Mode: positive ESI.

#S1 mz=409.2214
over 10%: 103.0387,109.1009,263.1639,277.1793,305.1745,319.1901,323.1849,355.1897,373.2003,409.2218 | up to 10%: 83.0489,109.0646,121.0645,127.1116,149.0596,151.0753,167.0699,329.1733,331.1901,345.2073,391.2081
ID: Composition C22H33O7+; not identified further. RT = 8.6 min.
Peaks:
83.0489 C5H7O+
103.0387 C4H7O3+
109.0646 C7H9O+
109.1009 C8H13+
121.0645 C8H9O+
127.1116 C8H15O+
149.0596 C9H9O2+
151.0753 C9H11O2+
167.0699 C9H11O3+
263.1639 C16H23O3+
277.1793 C17H25O3+
305.1745 C18H25O4+
319.1901 C19H27O4+
323.1849 C18H27O5+
329.1733 C20H25O4+
331.1901 C20H27O4+
355.1897 C22H27O4+
373.2003 C22H29O5+
409.2218 C22H33O7+ (precursor)

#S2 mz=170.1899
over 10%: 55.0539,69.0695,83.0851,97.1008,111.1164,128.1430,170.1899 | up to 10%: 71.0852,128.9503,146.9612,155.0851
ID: Likely formula C11H23N ([M+H]+, ion C11H24N+). Likely class: Organonitrogen compounds. RT = 8.9 min.
Peaks:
55.0539 C4H7+
69.0695 C5H9+
71.0852 C5H11+
83.0851 C6H11+
97.1008 C7H13+
111.1164 C8H15+
128.1430 C8H18N+
170.1899 C11H24N+ (precursor)
Chance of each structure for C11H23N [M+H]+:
undec-5-en-1-amine, CCCCCC=CCCCCN: 0.34
something else: 0.66

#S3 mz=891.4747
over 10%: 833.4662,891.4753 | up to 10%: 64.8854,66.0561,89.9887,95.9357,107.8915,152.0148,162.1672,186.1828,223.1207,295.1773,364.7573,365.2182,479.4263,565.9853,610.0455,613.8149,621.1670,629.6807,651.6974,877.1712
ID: No confident match or formula. RT = 8.9 min

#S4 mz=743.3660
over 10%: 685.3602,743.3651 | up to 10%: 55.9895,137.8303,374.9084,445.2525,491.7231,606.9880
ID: Likely formula C31H60O18 ([M+Na]+, ion C31H60NaO18+). Likely class: Carboxylic acids and derivatives. This ion alone may not settle the call. RT = 9.2 min.
Peaks:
685.3602 C29H58NaO16+
743.3651 C31H60NaO18+ (precursor)

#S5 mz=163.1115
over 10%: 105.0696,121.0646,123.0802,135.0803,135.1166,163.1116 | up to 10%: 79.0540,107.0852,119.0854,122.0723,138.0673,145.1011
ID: Composition C11H15O+; not identified further. RT = 9.7 min.
Peaks:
79.0540 C6H7+
105.0696 C8H9+
107.0852 C8H11+
119.0854 C9H11+
121.0646 C8H9O+
123.0802 C8H11O+
135.0803 C9H11O+
135.1166 C10H15+
145.1011 C11H13+
163.1116 C11H15O+ (precursor)

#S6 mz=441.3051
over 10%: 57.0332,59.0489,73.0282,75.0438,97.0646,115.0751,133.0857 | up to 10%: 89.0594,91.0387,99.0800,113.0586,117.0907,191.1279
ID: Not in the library, but it fragments like PPG (7) (CC(O)COC(C)COC(C)COC(C)COC(C)COC(C)COC(C)CO) offset by +15.9949 = +O. Ion C21H45O9+, neutral C21H44O9. The formula is firmer than the structure. RT = 9.7 min.
Peaks:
57.0332 C3H5O+
59.0489 C3H7O+
73.0282 C3H5O2+
75.0438 C3H7O2+
89.0594 C4H9O2+
99.0800 C6H11O+
115.0751 C6H11O2+
117.0907 C6H13O2+
133.0857 C6H13O3+
191.1279 C9H19O4+

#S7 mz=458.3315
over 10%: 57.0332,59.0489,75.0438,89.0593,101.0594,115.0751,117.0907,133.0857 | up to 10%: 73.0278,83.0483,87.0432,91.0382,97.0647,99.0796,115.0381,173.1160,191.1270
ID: Likely formula C21H44O9 ([M+NH4]+, ion C21H48NO9+). RT = 9.7 min.
Peaks:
57.0332 C3H5O+
59.0489 C3H7O+
73.0278 C3H5O2+
75.0438 C3H7O2+
83.0483 C5H7O+
87.0432 C4H7O2+
89.0593 C4H9O2+
91.0382 C3H7O3+
97.0647 C6H9O+
99.0796 C6H11O+
101.0594 C5H9O2+
115.0381 C5H7O3+
115.0751 C6H11O2+
117.0907 C6H13O2+
133.0857 C6H13O3+
173.1160 C9H17O3+
191.1270 C9H19O4+
Chance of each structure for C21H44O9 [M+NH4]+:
CC(O)COC(C)COCC(COCC(C)OCC(C)O)OCC(C)OCC(C)O: 0.19
CC(CO)OCC(C)OCC(C)OCC(C)OCC(C)OCC(C)OCC(O)CO: 0.11
something else: 0.70

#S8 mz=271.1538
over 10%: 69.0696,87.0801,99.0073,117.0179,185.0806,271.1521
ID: Best ion formula, uncertain: C14H23O5+. RT = 9.8 min.
Peaks:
69.0696 C5H9+
87.0801 C5H11O+
99.0073 C4H3O3+
117.0179 C4H5O4+
185.0806 C9H13O4+
271.1521 C14H23O5+ (precursor)

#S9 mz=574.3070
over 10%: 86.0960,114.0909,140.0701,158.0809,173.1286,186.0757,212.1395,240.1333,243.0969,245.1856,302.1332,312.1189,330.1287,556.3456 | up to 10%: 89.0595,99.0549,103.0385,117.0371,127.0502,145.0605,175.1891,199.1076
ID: Likely formula C25H43N5O10 ([M+H]+, ion C25H44N5O10+). RT = 9.9 min.
Peaks:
86.0960 C5H12N+
89.0595 C4H9O2+
99.0549 C4H7N2O+
103.0385 C4H7O3+
114.0909 C6H12NO+
127.0502 C5H7N2O2+
140.0701 C7H10NO2+
145.0605 C5H9N2O3+
158.0809 C7H12NO3+
173.1286 C8H17N2O2+
186.0757 C8H12NO4+
199.1076 C9H15N2O3+
212.1395 C10H18N3O2+
240.1333 C11H18N3O3+
243.0969 C10H15N2O5+
245.1856 C12H25N2O3+
302.1332 C12H20N3O6+
312.1189 C13H18N3O6+
330.1287 C13H20N3O7+

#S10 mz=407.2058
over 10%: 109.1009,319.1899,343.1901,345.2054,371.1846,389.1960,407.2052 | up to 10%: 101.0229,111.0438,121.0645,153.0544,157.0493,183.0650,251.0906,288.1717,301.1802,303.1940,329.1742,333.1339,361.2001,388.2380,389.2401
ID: Likely formula C22H30O7 ([M+H]+, ion C22H31O7+). RT = 9.9 min.
Peaks:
101.0229 C4H5O3+
109.1009 C8H13+
111.0438 C6H7O2+
121.0645 C8H9O+
153.0544 C8H9O3+
157.0493 C7H9O4+
183.0650 C9H11O4+
251.0906 C13H15O5+
303.1940 C19H27O3+
319.1899 C19H27O4+
329.1742 C20H25O4+
343.1901 C21H27O4+
345.2054 C21H29O4+
361.2001 C21H29O5+
371.1846 C22H27O5+
389.1960 C22H29O6+
407.2052 C22H31O7+ (precursor)

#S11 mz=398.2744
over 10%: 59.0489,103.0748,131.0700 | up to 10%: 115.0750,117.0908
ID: Likely formula C18H36O8 ([M+NH4]+, ion C18H40NO8+). Likely class: Organooxygen compounds. RT = 10.3 min.
Peaks:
59.0489 C3H7O+
103.0748 C5H11O2+
115.0750 C6H11O2+
117.0908 C6H13O2+
131.0700 C6H11O3+
Chance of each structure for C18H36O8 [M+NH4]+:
CC(O)COC(C)COC(C)COC(C)COC(C)COC(C)C(=O)O (in silico): 0.20
CC(O)COC(C)COC(C)COC(C)C(=O)OC(C)COC(C)CO: 0.03
something else: 0.77

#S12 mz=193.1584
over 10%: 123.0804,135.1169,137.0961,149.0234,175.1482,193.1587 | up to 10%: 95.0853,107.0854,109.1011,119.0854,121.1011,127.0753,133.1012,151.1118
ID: Likely formula C13H20O ([M+H]+, ion C13H21O+). RT = 10.4 min.
Peaks:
95.0853 C7H11+
107.0854 C8H11+
109.1011 C8H13+
119.0854 C9H11+
121.1011 C9H13+
123.0804 C8H11O+
133.1012 C10H13+
135.1169 C10H15+
137.0961 C9H13O+
151.1118 C10H15O+
175.1482 C13H19+
193.1587 C13H21O+ (precursor)
Chance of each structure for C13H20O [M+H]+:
beta-ionone, CC(=O)C=CC1=C(C)CCCC1(C)C: 0.26
something else: 0.74

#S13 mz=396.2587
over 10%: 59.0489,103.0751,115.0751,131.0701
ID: Likely formula C18H34O8 ([M+NH4]+, ion C18H38NO8+). RT = 10.5 min.
Peaks:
59.0489 C3H7O+
103.0751 C5H11O2+
115.0751 C6H11O2+
131.0701 C6H11O3+

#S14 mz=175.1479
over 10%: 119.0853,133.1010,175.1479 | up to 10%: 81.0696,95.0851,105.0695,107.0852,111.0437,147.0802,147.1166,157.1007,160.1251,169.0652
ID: Composition C13H19+; not identified further. RT = 10.5 min.
Peaks:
81.0696 C6H9+
95.0851 C7H11+
105.0695 C8H9+
107.0852 C8H11+
119.0853 C9H11+
133.1010 C10H13+
147.1166 C11H15+
175.1479 C13H19+ (precursor)
Chance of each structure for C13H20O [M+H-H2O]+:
2,5,5-trimethyl-1,3,6,7-tetrahydronaphthalen-2-ol, CC1(O)CC=C2C(=CCCC2(C)C)C1: 0.12
CC1=CC2=CC(O)CC(C)(C)C2CC1 (in silico): 0.03
something else: 0.85

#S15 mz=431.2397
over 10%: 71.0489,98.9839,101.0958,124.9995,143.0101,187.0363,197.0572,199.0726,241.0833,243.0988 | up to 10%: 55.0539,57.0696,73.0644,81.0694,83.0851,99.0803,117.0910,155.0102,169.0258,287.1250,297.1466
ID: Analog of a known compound (CCCCOCCOP(=O)(OCCOCCCC)OCCOCCC(C)O); mass difference +15.9949, +O. That gives C18H39O9P ([M+H]+). The scaffold is a hypothesis. RT = 10.6 min.
Peaks:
55.0539 C4H7+
57.0696 C4H9+
71.0489 C4H7O+
73.0644 C4H9O+
81.0694 C6H9+
83.0851 C6H11+
98.9839 H4O4P+
99.0803 C6H11O+
101.0958 C6H13O+
117.0910 C6H13O2+
124.9995 C2H6O4P+
143.0101 C2H8O5P+
155.0102 C3H8O5P+
169.0258 C4H10O5P+
187.0363 C4H12O6P+
197.0572 C6H14O5P+
199.0726 C6H16O5P+
241.0833 C8H18O6P+
243.0988 C8H20O6P+

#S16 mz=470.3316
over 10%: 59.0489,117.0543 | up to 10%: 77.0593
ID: Likely formula C22H44O9 ([M+NH4]+, ion C22H48NO9+). RT = 10.7 min.
Peaks:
59.0489 C3H7O+
77.0593 C3H9O2+
117.0543 C5H9O3+

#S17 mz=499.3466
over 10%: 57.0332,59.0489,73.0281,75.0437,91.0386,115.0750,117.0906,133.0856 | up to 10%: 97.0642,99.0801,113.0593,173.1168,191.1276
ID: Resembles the [M+H]+ spectrum of PPG (8) (CC(O)COC(C)COC(C)COC(C)COC(C)COC(C)COC(C)COC(C)CO, m/z 483.3528); the precursor differs by +O. Ion C24H51O10+, neutral C24H50O10. The link is tentative. RT = 10.9 min.
Peaks:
57.0332 C3H5O+
59.0489 C3H7O+
73.0281 C3H5O2+
75.0437 C3H7O2+
99.0801 C6H11O+
115.0750 C6H11O2+
117.0906 C6H13O2+
133.0856 C6H13O3+
191.1276 C9H19O4+

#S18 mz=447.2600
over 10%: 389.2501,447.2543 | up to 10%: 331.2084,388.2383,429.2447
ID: No confident match or formula. RT = 11.0 min

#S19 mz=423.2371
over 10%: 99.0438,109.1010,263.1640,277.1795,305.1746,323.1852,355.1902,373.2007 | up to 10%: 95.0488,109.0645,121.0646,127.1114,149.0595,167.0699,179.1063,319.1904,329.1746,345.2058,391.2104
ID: Composition C23H35O7+; not identified further. RT = 11.2 min.
Peaks:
95.0488 C6H7O+
99.0438 C5H7O2+
109.0645 C7H9O+
109.1010 C8H13+
121.0646 C8H9O+
127.1114 C8H15O+
149.0595 C9H9O2+
167.0699 C9H11O3+
179.1063 C11H15O2+
263.1640 C16H23O3+
277.1795 C17H25O3+
305.1746 C18H25O4+
319.1904 C19H27O4+
323.1852 C18H27O5+
329.1746 C20H25O4+
345.2058 C21H29O4+
355.1902 C22H27O4+
373.2007 C22H29O5+
391.2104 C22H31O6+

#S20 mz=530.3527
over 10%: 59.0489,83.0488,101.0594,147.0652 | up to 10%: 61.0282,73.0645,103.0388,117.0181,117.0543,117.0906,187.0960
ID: Likely formula C24H48O11 ([M+NH4]+, ion C24H52NO11+). RT = 11.2 min.
Peaks:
59.0489 C3H7O+
61.0282 C2H5O2+
73.0645 C4H9O+
83.0488 C5H7O+
101.0594 C5H9O2+
103.0388 C4H7O3+
117.0181 C4H5O4+
117.0543 C5H9O3+
117.0906 C6H13O2+
147.0652 C6H11O4+
187.0960 C9H15O4+

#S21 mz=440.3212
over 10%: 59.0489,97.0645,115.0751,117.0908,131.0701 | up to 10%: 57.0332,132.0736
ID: Likely formula C21H42O8 ([M+NH4]+, ion C21H46NO8+). Likely class: Organooxygen compounds. RT = 11.9 min.
Peaks:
57.0332 C3H5O+
59.0489 C3H7O+
97.0645 C6H9O+
115.0751 C6H11O2+
117.0908 C6H13O2+
131.0701 C6H11O3+
Chance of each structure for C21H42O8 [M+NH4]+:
CC(O)COC(C)COC(C)COC(C)COC(C)COC(C)COCC1CO1 (in silico): 0.10
CC(=O)COC(C)COC(C)COC(C)COC(C)COC(C)COC(C)CO (in silico): 0.03
something else: 0.87

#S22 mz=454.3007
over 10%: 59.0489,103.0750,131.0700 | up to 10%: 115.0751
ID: Best ion formula, uncertain: C21H44NO9+. RT = 12.0 min.
Peaks:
59.0489 C3H7O+
103.0750 C5H11O2+
115.0751 C6H11O2+
131.0700 C6H11O3+

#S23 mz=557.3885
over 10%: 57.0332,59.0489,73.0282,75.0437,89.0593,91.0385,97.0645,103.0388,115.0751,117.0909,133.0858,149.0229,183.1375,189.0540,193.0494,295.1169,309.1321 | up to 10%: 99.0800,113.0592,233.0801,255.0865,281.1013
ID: Likely formula C27H56O11 ([M+H]+, ion C27H57O11+). RT = 12.1 min.
Peaks:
57.0332 C3H5O+
59.0489 C3H7O+
73.0282 C3H5O2+
75.0437 C3H7O2+
89.0593 C4H9O2+
91.0385 C3H7O3+
97.0645 C6H9O+
99.0800 C6H11O+
103.0388 C4H7O3+
113.0592 C6H9O2+
115.0751 C6H11O2+
117.0909 C6H13O2+
133.0858 C6H13O3+
149.0229 C8H5O3+
183.1375 C11H19O2+
189.0540 C11H9O3+
193.0494 C10H9O4+
233.0801 C13H13O4+
255.0865 C12H15O6+

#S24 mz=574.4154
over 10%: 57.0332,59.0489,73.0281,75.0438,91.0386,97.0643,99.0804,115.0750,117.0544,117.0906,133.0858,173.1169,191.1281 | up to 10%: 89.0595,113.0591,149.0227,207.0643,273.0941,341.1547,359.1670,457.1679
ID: Likely formula C27H56O11 ([M+NH4]+, ion C27H60NO11+). RT = 12.2 min.
Peaks:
57.0332 C3H5O+
59.0489 C3H7O+
73.0281 C3H5O2+
75.0438 C3H7O2+
89.0595 C4H9O2+
91.0386 C3H7O3+
97.0643 C6H9O+
99.0804 C6H11O+
113.0591 C6H9O2+
115.0750 C6H11O2+
117.0544 C5H9O3+
117.0906 C6H13O2+
133.0858 C6H13O3+
149.0227 C8H5O3+
173.1169 C9H17O3+
191.1281 C9H19O4+
207.0643 C11H11O4+

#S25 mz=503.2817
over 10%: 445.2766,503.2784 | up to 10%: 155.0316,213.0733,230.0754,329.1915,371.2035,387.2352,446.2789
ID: Unknown. RT = 12.6 min

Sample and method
Source given for the study: environmental samples
Acquired on: Q Exactive
Study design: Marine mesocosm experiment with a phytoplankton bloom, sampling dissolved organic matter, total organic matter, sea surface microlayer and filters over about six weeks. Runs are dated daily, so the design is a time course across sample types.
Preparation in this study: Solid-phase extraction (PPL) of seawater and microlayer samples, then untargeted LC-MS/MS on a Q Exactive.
Extract: solid-phase extraction (PPL)
Setting: seaspray mesocosm
Material: filter
Data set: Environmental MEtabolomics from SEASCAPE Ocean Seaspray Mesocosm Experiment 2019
